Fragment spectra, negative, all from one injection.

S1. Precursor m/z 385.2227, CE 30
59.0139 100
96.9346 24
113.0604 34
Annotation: The ion is C20H33O7-. Estimated probability 0.91. Observed at 686 s.
Peaks:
59.0139: C2H3O2-
113.0604: C6H9O2-

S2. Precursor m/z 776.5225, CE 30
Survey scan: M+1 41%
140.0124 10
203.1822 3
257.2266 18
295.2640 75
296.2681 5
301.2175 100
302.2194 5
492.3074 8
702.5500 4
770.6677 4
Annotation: PE 19:1_20:5, C44H76NO8P, [M-H]-; phosphatidylethanolamine by its class-specific fragments. Double-bond positions are not determined. Observed at 687 s.
Peaks:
140.0124: C2H7NO4P-
257.2266: C19H29-
295.2640: C19H35O2-
301.2175: C20H29O2-

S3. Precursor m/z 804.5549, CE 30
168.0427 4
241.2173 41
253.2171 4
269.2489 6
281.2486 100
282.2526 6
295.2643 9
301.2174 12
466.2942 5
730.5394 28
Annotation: C46H79NO8P-; most likely C46H80NO8P as [M-H]-. No structure assigned. Class: Glycerophospholipids. Estimated probability 0.96. Observed at 689 s.
Peaks:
241.2173: C15H29O2-
253.2171: C16H29O2-
269.2489: C17H33O2-
281.2486: C18H33O2-
295.2643: C19H35O2-
301.2174: C20H29O2-
466.2942: C22H45NO7P-

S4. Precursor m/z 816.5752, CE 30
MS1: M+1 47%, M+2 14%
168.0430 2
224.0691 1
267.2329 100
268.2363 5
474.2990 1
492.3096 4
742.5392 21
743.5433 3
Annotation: PC 17:1_17:1, C42H80NO8P, [M+CH3COO]-; phosphatidylcholine by its class-specific fragments. Observed at 693 s.
Peaks:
267.2329: C17H31O2-
492.3096: C24H47NO7P-
742.5392: C41H77NO8P- (loss of C3H6O2)

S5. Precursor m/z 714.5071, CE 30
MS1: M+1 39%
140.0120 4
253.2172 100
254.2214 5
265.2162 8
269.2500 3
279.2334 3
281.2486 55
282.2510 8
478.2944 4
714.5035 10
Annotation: Head-group and chain ions give phosphatidylethanolamine: PE 16:1_18:1, C39H74NO8P, [M-H]-. Observed at 697 s.
Peaks:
140.0120: C2H7NO4P-
253.2172: C16H29O2-
281.2486: C18H33O2-
478.2944: C23H45NO7P-
714.5035: C39H73NO8P- (precursor)

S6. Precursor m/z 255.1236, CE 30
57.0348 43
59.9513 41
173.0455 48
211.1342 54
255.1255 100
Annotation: The ion is C13H19O5-. Estimated probability 0.97. Observed at 698 s.
Candidates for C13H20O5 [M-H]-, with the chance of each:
0.30 Tricladic acid B, C=C(C(=O)O)C(=CCCCCC(O)CC)C(=O)O
0.05 2-(7-oxabicyclo[4.1.0]heptan-3-ylmethyl)hexanedioic acid, O=C(O)CCCC(CC1CCC2OC2C1)C(=O)O
0.04 Tricladic acid C, C=C(C(=O)O)C(=CCCCCCCCO)C(=O)O
0.03 Tricladic acid A, C=C(C(=O)O)C(=CCCCCCC(C)O)C(=O)O
0.58 not listed
Peaks:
57.0348: C3H5O-
173.0455: C7H9O5- (loss of C6H10)
211.1342: C12H19O3- (loss of CO2)
255.1255: C13H19O5- (precursor)

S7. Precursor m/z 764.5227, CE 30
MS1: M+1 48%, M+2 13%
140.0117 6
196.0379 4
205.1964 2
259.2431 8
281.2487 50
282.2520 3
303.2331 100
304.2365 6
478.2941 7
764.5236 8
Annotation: Lipid: PE 18:1_20:4 (C43H76NO8P, [M-H]-). Observed at 703 s.
Peaks:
140.0117: C2H7NO4P-
196.0379: C5H11NO5P-
259.2431: C19H31-
281.2487: C18H33O2-
303.2331: C20H31O2-
478.2941: C23H45NO7P-
764.5236: C43H75NO8P- (precursor)

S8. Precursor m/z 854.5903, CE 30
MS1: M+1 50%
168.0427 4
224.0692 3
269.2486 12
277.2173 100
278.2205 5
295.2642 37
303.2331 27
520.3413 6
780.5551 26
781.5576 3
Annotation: Head-group and chain ions give phosphatidylcholine: PC 18:3_19:1, C45H82NO8P, [M+CH3COO]-. Observed at 705 s.
Peaks:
269.2486: C17H33O2-
277.2173: C18H29O2-
295.2642: C19H35O2-
303.2331: C20H31O2-
520.3413: C26H51NO7P-
780.5551: C44H79NO8P- (loss of C3H6O2)

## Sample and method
Organism: Caenorhabditis elegans
MS platform: Thermo Orbitrap ID-X Tribrid
Sample: medium: NGM plates with OP50, 51 mM NaCl; method: negative mode lipidomics, C18; material: whole worms (day 1 adults); genotype: osm-8(dr170) ptr-23(dr180) double mutant; time: day 1 adult; sample source: C.Elegans tissue
Study: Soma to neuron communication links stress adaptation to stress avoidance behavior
